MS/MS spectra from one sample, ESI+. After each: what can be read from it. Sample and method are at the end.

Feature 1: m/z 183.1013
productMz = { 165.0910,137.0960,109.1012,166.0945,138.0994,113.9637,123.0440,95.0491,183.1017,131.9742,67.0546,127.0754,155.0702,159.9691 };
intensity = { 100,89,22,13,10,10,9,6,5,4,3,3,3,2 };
The ion is C10H15O3+. Possibly formed in the source. RT 2.5 min.
Annotated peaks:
  m/z 95.0491 C6H7O+ (loss of C4H8O2)
  m/z 109.1012 C8H13+ (loss of C2H2O3)
  m/z 123.0440 C7H7O2+ (loss of C3H8O)
  m/z 137.0960 C9H13O+ (loss of CH2O2)
  m/z 165.0910 C10H13O2+ (loss of H2O)
  m/z 183.1017 precursor

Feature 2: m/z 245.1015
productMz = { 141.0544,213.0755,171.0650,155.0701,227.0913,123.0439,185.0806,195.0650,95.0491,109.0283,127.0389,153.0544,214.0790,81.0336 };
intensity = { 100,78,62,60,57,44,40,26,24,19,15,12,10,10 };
The ion is C11H17O6+. RT 2.4 min.
Annotated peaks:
  m/z 81.0336 C5H5O+
  m/z 95.0491 C6H7O+
  m/z 109.0283 C6H5O2+
  m/z 123.0439 C7H7O2+
  m/z 127.0389 C6H7O3+
  m/z 141.0544 C7H9O3+
  m/z 153.0544 C8H9O3+ (loss of C3H8O3)
  m/z 155.0701 C8H11O3+ (loss of C3H6O3)
  m/z 171.0650 C8H11O4+ (loss of C3H6O2)
  m/z 185.0806 C9H13O4+ (loss of C2H4O2)
  m/z 195.0650 C10H11O4+ (loss of CH6O2)
  m/z 213.0755 C10H13O5+ (loss of CH4O)
  m/z 227.0913 C11H15O5+ (loss of H2O)

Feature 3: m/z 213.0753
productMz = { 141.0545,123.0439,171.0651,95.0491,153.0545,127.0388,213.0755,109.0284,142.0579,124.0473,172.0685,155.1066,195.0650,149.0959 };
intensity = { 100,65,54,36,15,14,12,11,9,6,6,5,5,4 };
The ion is C10H13O5+. Possibly an in-source product of scan 2. RT 2.4 min.
Annotated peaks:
  m/z 95.0491 C6H7O+
  m/z 109.0284 C6H5O2+
  m/z 123.0439 C7H7O2+ (loss of C3H6O3)
  m/z 127.0388 C6H7O3+ (loss of C4H6O2)
  m/z 141.0545 C7H9O3+ (loss of C3H4O2)
  m/z 153.0545 C8H9O3+ (loss of C2H4O2)
  m/z 171.0651 C8H11O4+ (loss of C2H2O)
  m/z 195.0650 C10H11O4+ (loss of H2O)
  m/z 213.0755 precursor

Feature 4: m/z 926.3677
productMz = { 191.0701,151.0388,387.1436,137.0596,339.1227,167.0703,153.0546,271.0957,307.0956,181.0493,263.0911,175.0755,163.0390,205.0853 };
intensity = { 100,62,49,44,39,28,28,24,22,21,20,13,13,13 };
Ion C43H60NO21+, likely [M+NH4]+ of C43H56O21; structure open. RT 2.6 min.
Annotated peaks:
  m/z 151.0388 C8H7O3+
  m/z 153.0546 C8H9O3+
  m/z 163.0390 C9H7O3+
  m/z 167.0703 C9H11O3+
  m/z 175.0755 C11H11O2+
  m/z 181.0493 C9H9O4+
  m/z 191.0701 C11H11O3+
  m/z 205.0853 C12H13O3+
  m/z 263.0911 C14H15O5+
  m/z 271.0957 C16H15O4+
  m/z 307.0956 C19H15O4+
  m/z 339.1227 C20H19O5+
  m/z 387.1436 C21H23O7+

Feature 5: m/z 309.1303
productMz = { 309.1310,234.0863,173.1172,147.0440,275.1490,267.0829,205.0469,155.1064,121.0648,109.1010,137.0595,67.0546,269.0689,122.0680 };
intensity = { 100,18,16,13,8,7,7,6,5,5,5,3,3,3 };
Ion C14H22NaO6+, likely [M+Na]+ of C14H22O6; structure open. RT 2.5 min.
Annotated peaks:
  m/z 67.0546 C5H7+
  m/z 109.1010 C8H13+
  m/z 147.0440 C9H7O2+
  m/z 155.1064 C9H15O2+
  m/z 173.1172 C9H17O3+
  m/z 205.0469 C9H10NaO4+
  m/z 234.0863 C11H15NaO4+•
  m/z 267.0829 C11H16NaO6+ (loss of C3H6)
  m/z 309.1310 precursor

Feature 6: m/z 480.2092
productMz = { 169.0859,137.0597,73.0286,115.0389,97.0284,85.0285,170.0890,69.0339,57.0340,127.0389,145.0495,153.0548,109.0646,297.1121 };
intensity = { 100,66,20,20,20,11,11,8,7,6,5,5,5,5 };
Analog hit: Primeverin | COC(=O)c1ccc(OC)cc1OC1OC(COC2OCC(O)C(O)C2O)C(O)C(O)C1O | [M+NH4]+ | delta -13.9793 | +H2 -O. So [M+NH4]+ of C20H30O12. Most simply a carbonyl reduced to CH2, position undetermined. The scaffold is a hypothesis. RT 2.4 min.
Annotated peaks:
  m/z 57.0340 C3H5O+
  m/z 73.0286 C3H5O2+
  m/z 85.0285 C4H5O2+
  m/z 97.0284 C5H5O2+
  m/z 109.0646 C7H9O+
  m/z 115.0389 C5H7O3+
  m/z 127.0389 C6H7O3+
  m/z 145.0495 C6H9O4+
  m/z 169.0859 C9H13O3+

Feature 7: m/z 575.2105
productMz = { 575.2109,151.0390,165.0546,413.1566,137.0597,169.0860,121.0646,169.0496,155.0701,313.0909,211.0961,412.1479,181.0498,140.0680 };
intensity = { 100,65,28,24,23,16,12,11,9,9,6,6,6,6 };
Ion C27H36NaO12+, likely [M+Na]+ of C27H36O12; structure open. RT 2.6 min.
Annotated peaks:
  m/z 151.0390 C8H7O3+
  m/z 155.0701 C8H11O3+
  m/z 165.0546 C9H9O3+
  m/z 169.0496 C8H9O4+
  m/z 169.0860 C9H13O3+
  m/z 181.0498 C9H9O4+
  m/z 211.0961 C11H15O4+
  m/z 413.1566 C21H26NaO7+
  m/z 575.2109 precursor

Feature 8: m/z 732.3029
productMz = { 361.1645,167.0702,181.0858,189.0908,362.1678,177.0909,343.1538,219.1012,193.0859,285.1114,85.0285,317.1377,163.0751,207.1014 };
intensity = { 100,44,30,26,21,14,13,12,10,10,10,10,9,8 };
Ion C33H50NO17+, likely [M+NH4]+ of C33H46O17; structure open. Class: 2-arylbenzofuran flavonoids. RT 2.3 min.
Annotated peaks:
  m/z 85.0285 C4H5O2+
  m/z 163.0751 C10H11O2+
  m/z 167.0702 C9H11O3+
  m/z 177.0909 C11H13O2+
  m/z 181.0858 C10H13O3+
  m/z 189.0908 C12H13O2+
  m/z 193.0859 C11H13O3+
  m/z 207.1014 C12H15O3+
  m/z 219.1012 C13H15O3+
  m/z 285.1114 C17H17O4+
  m/z 317.1377 C18H21O5+
  m/z 343.1538 C20H23O5+
  m/z 361.1645 C20H25O6+

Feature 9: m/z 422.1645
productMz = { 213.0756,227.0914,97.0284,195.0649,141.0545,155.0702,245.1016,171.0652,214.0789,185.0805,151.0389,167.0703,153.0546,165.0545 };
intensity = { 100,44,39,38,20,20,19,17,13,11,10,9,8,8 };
Best ion formula, uncertain: C17H28NO11+. Class: Prenol lipids. RT 2.4 min.
Candidates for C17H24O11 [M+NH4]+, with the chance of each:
  6% COC(=O)C1=COC(OC2OC(CO)C(O)C(O)C2O)C(C2CO2)C1CC=O
  4% COC(=O)C1=COC(OC2OC(CO)C(=O)C(O)C2O)C2C(C)C(O)C(O)C12 (in silico)
  90% other
Annotated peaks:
  m/z 97.0284 C5H5O2+
  m/z 141.0545 C7H9O3+
  m/z 151.0389 C8H7O3+
  m/z 153.0546 C8H9O3+
  m/z 155.0702 C8H11O3+
  m/z 165.0545 C9H9O3+
  m/z 167.0703 C9H11O3+
  m/z 171.0652 C8H11O4+
  m/z 185.0805 C9H13O4+
  m/z 195.0649 C10H11O4+
  m/z 213.0756 C10H13O5+
  m/z 227.0914 C11H15O5+
  m/z 245.1016 C11H17O6+

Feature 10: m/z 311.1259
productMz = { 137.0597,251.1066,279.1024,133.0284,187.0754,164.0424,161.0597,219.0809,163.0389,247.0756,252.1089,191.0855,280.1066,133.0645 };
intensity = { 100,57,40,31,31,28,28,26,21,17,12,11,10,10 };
The ion is C19H19O4+. RT 2.5 min.
Candidates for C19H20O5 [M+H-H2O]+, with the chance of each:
  8% COc1cc(C2COc3c(OC)cc(C=CCO)cc32)ccc1O
  3% COc1cc(C2Oc3ccc(C=CCO)cc3C2OC)ccc1O
  89% other
Annotated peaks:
  m/z 133.0284 C8H5O2+
  m/z 133.0645 C9H9O+
  m/z 161.0597 C10H9O2+
  m/z 163.0389 C9H7O3+
  m/z 187.0754 C12H11O2+
  m/z 191.0855 C15H11+
  m/z 219.0809 C16H11O+ (loss of C3H8O3)
  m/z 247.0756 C17H11O2+ (loss of C2H8O2)
  m/z 251.1066 C17H15O2+ (loss of C2H4O2)
  m/z 279.1024 C18H15O3+ (loss of CH4O)

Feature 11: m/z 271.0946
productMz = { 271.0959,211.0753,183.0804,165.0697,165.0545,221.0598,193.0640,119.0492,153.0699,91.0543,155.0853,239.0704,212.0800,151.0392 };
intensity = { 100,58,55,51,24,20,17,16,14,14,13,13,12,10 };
The ion is C16H15O4+. Class: Stilbenes. Possibly formed in the source. RT 2.6 min.
Annotated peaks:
  m/z 91.0543 C7H7+
  m/z 119.0492 C8H7O+
  m/z 151.0392 C8H7O3+
  m/z 153.0699 C12H9+
  m/z 155.0853 C12H11+
  m/z 165.0545 C9H9O3+
  m/z 165.0697 C13H9+
  m/z 183.0804 C13H11O+ (loss of C3H4O3)
  m/z 193.0640 C14H9O+ (loss of C2H6O3)
  m/z 211.0753 C14H11O2+ (loss of C2H4O2)
  m/z 221.0598 C15H9O2+ (loss of CH6O2)
  m/z 239.0704 C15H11O3+ (loss of CH4O)
  m/z 271.0959 precursor

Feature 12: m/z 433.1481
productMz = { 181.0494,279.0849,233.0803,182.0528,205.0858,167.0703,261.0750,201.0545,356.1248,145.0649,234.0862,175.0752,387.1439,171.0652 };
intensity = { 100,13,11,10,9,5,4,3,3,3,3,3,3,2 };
Ion C22H25O9+, likely [M+H]+ of C22H24O9; structure open. RT 2.6 min.
Candidates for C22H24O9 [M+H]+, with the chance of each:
  9% COc1cc(CC2C(=O)OCC2C(=O)c2cc(OC)c(O)c(OC)c2)cc(OC)c1O (in silico)
  5% COc1cc(C2OC(=O)C3C(c4cc(OC)c(O)c(OC)c4)OCC23)cc(OC)c1O (in silico)
  3% C=C(C(=O)c1cc(OC)c(O)c(OC)c1)C(CO)C(=O)c1cc(OC)c(O)c(OC)c1
  83% other
Annotated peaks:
  m/z 167.0703 C9H11O3+
  m/z 181.0494 C9H9O4+
  m/z 205.0858 C12H13O3+
  m/z 233.0803 C13H13O4+
  m/z 279.0849 C14H15O6+

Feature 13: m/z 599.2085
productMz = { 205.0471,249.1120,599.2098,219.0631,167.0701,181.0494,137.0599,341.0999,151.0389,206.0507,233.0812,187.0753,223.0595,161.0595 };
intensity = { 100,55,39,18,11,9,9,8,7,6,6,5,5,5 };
The ion is C29H36NaO12+. RT 2.5 min.
Annotated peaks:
  m/z 151.0389 C8H7O3+
  m/z 161.0595 C10H9O2+
  m/z 167.0701 C9H11O3+
  m/z 181.0494 C9H9O4+
  m/z 187.0753 C12H11O2+
  m/z 205.0471 C9H10NaO4+
  m/z 219.0631 C10H12NaO4+
  m/z 223.0595 C11H11O5+
  m/z 233.0812 C13H13O4+
  m/z 249.1120 C14H17O4+
  m/z 341.0999 C17H18NaO6+
  m/z 599.2098 precursor

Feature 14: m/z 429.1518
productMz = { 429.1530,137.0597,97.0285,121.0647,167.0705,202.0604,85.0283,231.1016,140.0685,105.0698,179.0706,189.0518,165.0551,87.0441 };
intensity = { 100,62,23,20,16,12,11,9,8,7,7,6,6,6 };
Ion C21H26NaO8+, likely [M+Na]+ of C21H26O8; structure open. RT 2.5 min.
Annotated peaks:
  m/z 85.0283 C4H5O2+
  m/z 87.0441 C4H7O2+
  m/z 97.0285 C5H5O2+
  m/z 105.0698 C8H9+
  m/z 165.0551 C9H9O3+
  m/z 167.0705 C9H11O3+
  m/z 179.0706 C10H11O3+
  m/z 189.0518 C9H10NaO3+
  m/z 202.0604 C10H11NaO3+•
  m/z 231.1016 C14H15O3+
  m/z 429.1530 precursor

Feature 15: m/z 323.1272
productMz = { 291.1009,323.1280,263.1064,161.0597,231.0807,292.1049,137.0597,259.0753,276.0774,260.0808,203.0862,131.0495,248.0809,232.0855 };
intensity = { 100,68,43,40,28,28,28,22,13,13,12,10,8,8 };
The ion is C20H19O4+. RT 2.5 min.
Annotated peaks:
  m/z 131.0495 C9H7O+
  m/z 161.0597 C10H9O2+
  m/z 203.0862 C16H11+
  m/z 231.0807 C17H11O+ (loss of C3H8O3)
  m/z 259.0753 C18H11O2+ (loss of C2H8O2)
  m/z 263.1064 C18H15O2+ (loss of C2H4O2)
  m/z 276.0774 C18H12O3+•
  m/z 291.1009 C19H15O3+ (loss of CH4O)
  m/z 323.1280 precursor

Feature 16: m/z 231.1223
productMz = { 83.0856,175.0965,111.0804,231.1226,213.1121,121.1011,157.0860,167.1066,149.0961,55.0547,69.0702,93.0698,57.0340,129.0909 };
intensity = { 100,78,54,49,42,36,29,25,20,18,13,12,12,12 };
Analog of Suberyl glycine (O=C(O)CCCCCCC(=O)NCC(=O)O); mass difference -0.9952, +CH -N. Ion C11H19O5+, neutral C11H18O5. Treat the relationship as a lead only. RT 2.3 min.
Annotated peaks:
  m/z 55.0547 C4H7+
  m/z 69.0702 C5H9+
  m/z 83.0856 C6H11+
  m/z 93.0698 C7H9+
  m/z 111.0804 C7H11O+
  m/z 129.0909 C7H13O2+
  m/z 149.0961 C10H13O+ (loss of CH6O4)
  m/z 157.0860 C8H13O3+ (loss of C3H6O2)
  m/z 167.1066 C10H15O2+ (loss of CH2O2 + H2O)
  m/z 175.0965 C8H15O4+ (loss of C3H4O)
  m/z 213.1121 C11H17O4+ (loss of H2O)
  m/z 231.1226 precursor

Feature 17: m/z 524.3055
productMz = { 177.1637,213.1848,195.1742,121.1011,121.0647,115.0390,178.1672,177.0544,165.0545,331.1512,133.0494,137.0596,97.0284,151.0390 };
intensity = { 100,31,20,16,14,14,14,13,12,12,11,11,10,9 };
Ion C24H46NO11+, likely [M+NH4]+ of C24H42O11; structure open. RT 2.7 min.
Annotated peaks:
  m/z 97.0284 C5H5O2+
  m/z 115.0390 C5H7O3+
  m/z 121.1011 C9H13+
  m/z 133.0494 C5H9O4+
  m/z 151.0390 C8H7O3+
  m/z 165.0545 C9H9O3+
  m/z 177.0544 C10H9O3+
  m/z 177.1637 C13H21+
  m/z 195.1742 C13H23O+
  m/z 213.1848 C13H25O2+

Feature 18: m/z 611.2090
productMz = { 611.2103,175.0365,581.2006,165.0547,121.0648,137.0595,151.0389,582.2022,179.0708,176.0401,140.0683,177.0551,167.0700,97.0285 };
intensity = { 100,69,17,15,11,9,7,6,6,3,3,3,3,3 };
Ion C30H36NaO12+, likely [M+Na]+ of C30H36O12; structure open. RT 2.4 min.
Annotated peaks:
  m/z 97.0285 C5H5O2+
  m/z 151.0389 C8H7O3+
  m/z 165.0547 C9H9O3+
  m/z 167.0700 C9H11O3+
  m/z 175.0365 C8H8NaO3+
  m/z 177.0551 C10H9O3+
  m/z 179.0708 C10H11O3+
  m/z 581.2006 C29H34NaO11+ (loss of CH2O)
  m/z 611.2103 precursor

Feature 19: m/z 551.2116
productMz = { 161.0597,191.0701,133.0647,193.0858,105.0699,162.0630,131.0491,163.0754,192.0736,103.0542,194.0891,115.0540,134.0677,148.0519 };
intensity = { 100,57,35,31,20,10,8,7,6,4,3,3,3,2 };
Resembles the [M+H-H2O]+ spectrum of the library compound (COc1ccc(C(OC2OC(CO)C(O)C(O)C2O)C(CO)Oc2ccc(C=CCO)cc2OC)cc1O, m/z 521.2017); the precursor differs by +CH2O. Ion formula C27H35O12+. The scaffold is a hypothesis. RT 2.3 min.
Annotated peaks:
  m/z 103.0542 C8H7+
  m/z 105.0699 C8H9+
  m/z 115.0540 C9H7+
  m/z 131.0491 C9H7O+
  m/z 133.0647 C9H9O+
  m/z 161.0597 C10H9O2+
  m/z 163.0754 C10H11O2+
  m/z 191.0701 C11H11O3+
  m/z 193.0858 C11H13O3+

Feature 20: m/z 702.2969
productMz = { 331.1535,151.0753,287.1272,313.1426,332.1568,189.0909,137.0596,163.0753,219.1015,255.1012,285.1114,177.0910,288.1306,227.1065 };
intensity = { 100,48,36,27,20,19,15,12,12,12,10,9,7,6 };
Ion C32H48NO16+, likely [M+NH4]+ of C32H44O16; structure open. Class: 2-arylbenzofuran flavonoids. RT 2.3 min.
Annotated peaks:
  m/z 151.0753 C9H11O2+
  m/z 163.0753 C10H11O2+
  m/z 177.0910 C11H13O2+
  m/z 189.0909 C12H13O2+
  m/z 219.1015 C13H15O3+
  m/z 227.1065 C15H15O2+
  m/z 255.1012 C16H15O3+
  m/z 285.1114 C17H17O4+
  m/z 287.1272 C17H19O4+
  m/z 313.1426 C19H21O4+
  m/z 331.1535 C19H23O5+

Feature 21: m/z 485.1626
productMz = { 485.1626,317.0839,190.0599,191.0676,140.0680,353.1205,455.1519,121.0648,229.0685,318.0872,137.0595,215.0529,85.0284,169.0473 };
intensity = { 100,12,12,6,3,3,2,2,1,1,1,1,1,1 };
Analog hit: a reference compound | COc1cc(OC2OC(COC3OCC(O)(CO)C3O)C(O)C(O)C2O)cc(OC)c1O | [M+Na]+ | delta -1.9793 | +CH2 -O. Formula C20H30O12, [M+Na]+. Treat the relationship as a lead only. RT 2.3 min.
Annotated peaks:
  m/z 190.0599 C9H11NaO3+•
  m/z 191.0676 C9H12NaO3+
  m/z 317.0839 C11H18NaO9+
  m/z 353.1205 C15H22NaO8+
  m/z 455.1519 C19H28NaO11+ (loss of CH2O)
  m/z 485.1626 precursor

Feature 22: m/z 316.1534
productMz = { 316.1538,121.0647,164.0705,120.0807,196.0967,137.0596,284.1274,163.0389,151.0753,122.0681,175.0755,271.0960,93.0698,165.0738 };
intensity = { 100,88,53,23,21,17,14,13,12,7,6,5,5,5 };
The ion is C18H22NO4+. RT 2.6 min.
Annotated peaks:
  m/z 93.0698 C7H9+
  m/z 120.0807 C8H10N+
  m/z 151.0753 C9H11O2+
  m/z 163.0389 C9H7O3+
  m/z 164.0705 C9H10NO2+
  m/z 175.0755 C11H11O2+
  m/z 196.0967 C10H14NO3+
  m/z 271.0960 C16H15O4+ (loss of C2H7N)
  m/z 284.1274 C17H18NO3+ (loss of CH4O)
  m/z 316.1538 precursor

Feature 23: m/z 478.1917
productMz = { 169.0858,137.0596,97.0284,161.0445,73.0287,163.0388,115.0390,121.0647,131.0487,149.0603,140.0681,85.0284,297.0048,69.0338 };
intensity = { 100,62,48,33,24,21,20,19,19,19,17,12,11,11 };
Ion C20H32NO12+, likely [M+NH4]+ of C20H28O12; structure open. RT 2.5 min.
Candidates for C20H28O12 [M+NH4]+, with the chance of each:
  10% CC(=O)c1ccc(OC2OC(COC3OC(CO)C(O)C(O)C3O)C(O)C(O)C2O)cc1
  5% Paeonolide, COc1ccc(C(C)=O)c(OC2OC(COC3OCC(O)C(O)C3O)C(O)C(O)C2O)c1
  85% other
Annotated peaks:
  m/z 69.0338 C4H5O+
  m/z 73.0287 C3H5O2+
  m/z 85.0284 C4H5O2+
  m/z 97.0284 C5H5O2+
  m/z 115.0390 C5H7O3+
  m/z 131.0487 C9H7O+
  m/z 149.0603 C9H9O2+
  m/z 161.0445 C6H9O5+
  m/z 163.0388 C9H7O3+
  m/z 169.0858 C9H13O3+

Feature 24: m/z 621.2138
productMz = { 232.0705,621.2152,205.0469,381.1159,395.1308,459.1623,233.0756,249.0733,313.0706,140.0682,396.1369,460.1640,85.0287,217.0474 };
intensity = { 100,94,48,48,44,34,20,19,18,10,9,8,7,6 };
Ion C28H38NaO14+, likely [M+Na]+ of C28H38O14; structure open. Class: Lignan glycosides. RT 2.4 min.
Candidates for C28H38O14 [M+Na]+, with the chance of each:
  44% COc1cc(C=CCO)cc(OC)c1OC(CO)C(O)c1cc(OC)c(OC2OC(CO)C(O)C(O)C2O)c(OC)c1
  4% COc1cc(C(O)C(COC2OC(CO)C(O)C(O)C2O)Oc2c(OC)cc(CC=CO)cc2OC)cc(OC)c1O
  4% COc1cc(OC(CO)C(O)c2cc(OC)c(OC3OC(CO)C(O)C(O)C3O)c(OC)c2)c(OC)cc1C=CCO
  48% other
Annotated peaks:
  m/z 85.0287 C4H5O2+
  m/z 205.0469 C9H10NaO4+
  m/z 217.0474 C10H10NaO4+
  m/z 232.0705 C11H13NaO4+•
  m/z 249.0733 C11H14NaO5+
  m/z 313.0706 C17H13O6+
  m/z 395.1308 C17H24NaO9+
  m/z 459.1623 C22H28NaO9+
  m/z 621.2152 precursor

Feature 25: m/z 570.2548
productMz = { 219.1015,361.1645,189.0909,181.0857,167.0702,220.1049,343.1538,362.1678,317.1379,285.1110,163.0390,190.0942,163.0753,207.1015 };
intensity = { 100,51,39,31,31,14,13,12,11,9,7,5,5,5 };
Ion C27H40NO12+, likely [M+NH4]+ of C27H36O12; structure open. RT 2.6 min.
Annotated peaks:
  m/z 163.0390 C9H7O3+
  m/z 163.0753 C10H11O2+
  m/z 167.0702 C9H11O3+
  m/z 181.0857 C10H13O3+
  m/z 189.0909 C12H13O2+
  m/z 207.1015 C12H15O3+
  m/z 219.1015 C13H15O3+
  m/z 285.1110 C17H17O4+
  m/z 317.1379 C18H21O5+
  m/z 343.1538 C20H23O5+
  m/z 361.1645 C20H25O6+

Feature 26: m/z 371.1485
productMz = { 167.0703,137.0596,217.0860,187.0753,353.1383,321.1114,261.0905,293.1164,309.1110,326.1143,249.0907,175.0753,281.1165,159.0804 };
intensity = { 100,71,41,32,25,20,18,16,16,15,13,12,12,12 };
The ion is C21H23O6+. RT 2.3 min.
Annotated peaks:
  m/z 159.0804 C11H11O+
  m/z 167.0703 C9H11O3+
  m/z 175.0753 C11H11O2+
  m/z 187.0753 C12H11O2+
  m/z 217.0860 C13H13O3+
  m/z 249.0907 C17H13O2+
  m/z 261.0905 C18H13O2+
  m/z 281.1165 C18H17O3+ (loss of C3H6O3)
  m/z 293.1164 C19H17O3+ (loss of C2H6O3)
  m/z 309.1110 C19H17O4+ (loss of C2H6O2)
  m/z 321.1114 C20H17O4+ (loss of CH6O2)
  m/z 326.1143 C19H18O5+•
  m/z 353.1383 C21H21O5+ (loss of H2O)

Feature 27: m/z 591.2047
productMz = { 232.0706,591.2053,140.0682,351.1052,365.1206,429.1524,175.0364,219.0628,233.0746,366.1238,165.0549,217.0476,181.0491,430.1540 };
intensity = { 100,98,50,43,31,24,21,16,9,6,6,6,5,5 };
Ion C27H36NaO13+, likely [M+Na]+ of C27H36O13; structure open. RT 2.3 min.
Candidates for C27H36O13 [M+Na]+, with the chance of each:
  25% Citrusin B, COc1cc(C(O)C(CO)Oc2c(OC)cc(C=CCO)cc2OC)ccc1OC1OC(CO)C(O)C(O)C1O
  7% Guaiacylglycerol beta-sinapyl ether 7-O-glucoside, COc1cc(C(OC2OC(CO)C(O)C(O)C2O)C(CO)Oc2c(OC)cc(C=CCO)cc2OC)ccc1O
  6% COc1cc(C(O)C(COC2OC(CO)C(O)C(O)C2O)Oc2c(OC)cc(C=CCO)cc2OC)ccc1O
  62% other
Annotated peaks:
  m/z 165.0549 C9H9O3+
  m/z 175.0364 C8H8NaO3+
  m/z 181.0491 C9H9O4+
  m/z 217.0476 C10H10NaO4+
  m/z 219.0628 C10H12NaO4+
  m/z 232.0706 C11H13NaO4+•
  m/z 351.1052 C15H20NaO8+
  m/z 365.1206 C16H22NaO8+
  m/z 429.1524 C21H26NaO8+
  m/z 591.2053 precursor

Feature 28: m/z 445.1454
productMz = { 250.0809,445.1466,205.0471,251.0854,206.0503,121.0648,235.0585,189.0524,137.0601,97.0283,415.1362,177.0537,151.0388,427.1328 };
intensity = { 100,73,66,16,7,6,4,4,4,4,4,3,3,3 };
Ion C21H26NaO9+, likely [M+Na]+ of C21H26O9; structure open. RT 2.4 min.
Candidates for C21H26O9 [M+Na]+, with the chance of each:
  11% COc1cc(C(=O)C(CO)Oc2c(OC)cc(CC(O)CO)cc2OC)ccc1O (in silico)
  5% COc1cc(C(=O)C(CO)Oc2c(OC)cc(C(O)CCO)cc2OC)ccc1O (in silico)
  84% other
Annotated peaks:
  m/z 189.0524 C9H10NaO3+
  m/z 205.0471 C9H10NaO4+
  m/z 235.0585 C10H12NaO5+
  m/z 250.0809 C11H15NaO5+•
  m/z 445.1466 precursor

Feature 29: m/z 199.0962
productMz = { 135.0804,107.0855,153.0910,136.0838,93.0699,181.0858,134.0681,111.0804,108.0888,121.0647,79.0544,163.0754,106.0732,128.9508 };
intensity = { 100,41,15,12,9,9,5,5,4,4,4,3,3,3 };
Ion C10H15O4+, likely [M+H]+ of C10H14O4; structure open. RT 2.3 min.
Annotated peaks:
  m/z 93.0699 C7H9+
  m/z 107.0855 C8H11+ (loss of C2H4O4)
  m/z 111.0804 C7H11O+ (loss of C3H4O3)
  m/z 135.0804 C9H11O+ (loss of CH2O2 + H2O)
  m/z 153.0910 C9H13O2+ (loss of CH2O2)
  m/z 181.0858 C10H13O3+ (loss of H2O)

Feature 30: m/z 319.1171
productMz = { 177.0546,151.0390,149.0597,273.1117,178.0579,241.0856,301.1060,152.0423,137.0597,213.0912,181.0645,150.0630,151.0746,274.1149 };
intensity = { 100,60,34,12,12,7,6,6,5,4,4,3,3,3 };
Ion C17H19O6+, likely [M+H]+ of C17H18O6; structure open. RT 2.5 min.
Candidates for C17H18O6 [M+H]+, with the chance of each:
  41% COc1cc(C(=O)C(CO)c2ccc(O)c(OC)c2)ccc1O
  18% Erone, COc1cc(C(=O)C(CO)Oc2ccccc2OC)ccc1O
  7% COc1ccc(C(=O)C(O)Cc2ccc(O)c(OC)c2)c(O)c1
  4% COc1ccc(O)c(C(=O)C(CO)c2ccc(OC)c(O)c2)c1
  30% other
Annotated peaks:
  m/z 149.0597 C9H9O2+
  m/z 151.0390 C8H7O3+
  m/z 177.0546 C10H9O3+
  m/z 213.0912 C14H13O2+
  m/z 241.0856 C15H13O3+ (loss of C2H6O3)
  m/z 273.1117 C16H17O4+ (loss of CH2O2)
  m/z 301.1060 C17H17O5+ (loss of H2O)

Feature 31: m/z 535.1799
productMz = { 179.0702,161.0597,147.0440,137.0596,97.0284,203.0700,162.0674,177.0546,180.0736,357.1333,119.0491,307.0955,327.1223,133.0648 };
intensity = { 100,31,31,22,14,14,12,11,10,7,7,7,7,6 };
The ion is C26H31O12+. RT 2.4 min.
Annotated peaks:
  m/z 97.0284 C5H5O2+
  m/z 119.0491 C8H7O+
  m/z 133.0648 C9H9O+
  m/z 147.0440 C9H7O2+
  m/z 161.0597 C10H9O2+
  m/z 162.0674 C10H10O2+•
  m/z 177.0546 C10H9O3+
  m/z 179.0702 C10H11O3+
  m/z 203.0700 C12H11O3+
  m/z 307.0955 C19H15O4+
  m/z 327.1223 C19H19O5+
  m/z 357.1333 C20H21O6+

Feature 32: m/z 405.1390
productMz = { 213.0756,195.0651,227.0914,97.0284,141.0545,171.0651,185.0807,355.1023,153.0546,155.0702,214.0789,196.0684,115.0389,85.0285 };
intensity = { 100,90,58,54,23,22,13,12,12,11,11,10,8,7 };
Ion C17H25O11+, likely [M+H]+ of C17H24O11; structure open. RT 2.4 min.
Annotated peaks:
  m/z 85.0285 C4H5O2+
  m/z 97.0284 C5H5O2+
  m/z 115.0389 C5H7O3+
  m/z 141.0545 C7H9O3+
  m/z 153.0546 C8H9O3+
  m/z 155.0702 C8H11O3+
  m/z 171.0651 C8H11O4+
  m/z 185.0807 C9H13O4+
  m/z 195.0651 C10H11O4+
  m/z 213.0756 C10H13O5+
  m/z 227.0914 C11H15O5+
  m/z 355.1023 C16H19O9+ (loss of CH6O2)

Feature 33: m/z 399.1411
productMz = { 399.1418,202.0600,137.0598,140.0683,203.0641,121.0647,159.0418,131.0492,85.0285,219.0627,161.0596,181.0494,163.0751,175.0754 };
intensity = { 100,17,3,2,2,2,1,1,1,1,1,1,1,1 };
Ion C20H24NaO7+, likely [M+Na]+ of C20H24O7; structure open. RT 2.5 min.
Candidates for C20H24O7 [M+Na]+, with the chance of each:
  19% COc1cc(C(O)C(CO)Oc2ccc(C=CCO)cc2OC)ccc1O
  81% other
Annotated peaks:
  m/z 85.0285 C4H5O2+
  m/z 131.0492 C9H7O+
  m/z 159.0418 C8H8NaO2+
  m/z 161.0596 C10H9O2+
  m/z 163.0751 C10H11O2+
  m/z 175.0754 C11H11O2+
  m/z 181.0494 C9H9O4+
  m/z 202.0600 C10H11NaO3+•
  m/z 219.0627 C10H12NaO4+
  m/z 399.1418 precursor

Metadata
Organism: Mus musculus
Acquired on: Q Exactive
Study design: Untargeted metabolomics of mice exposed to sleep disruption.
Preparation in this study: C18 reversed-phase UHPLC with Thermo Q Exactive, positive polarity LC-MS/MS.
Treatment: sleep disruption (group not specified)
Method: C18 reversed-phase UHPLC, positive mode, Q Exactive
Strain: C57BL/6N
Project: ONR MouseStudy
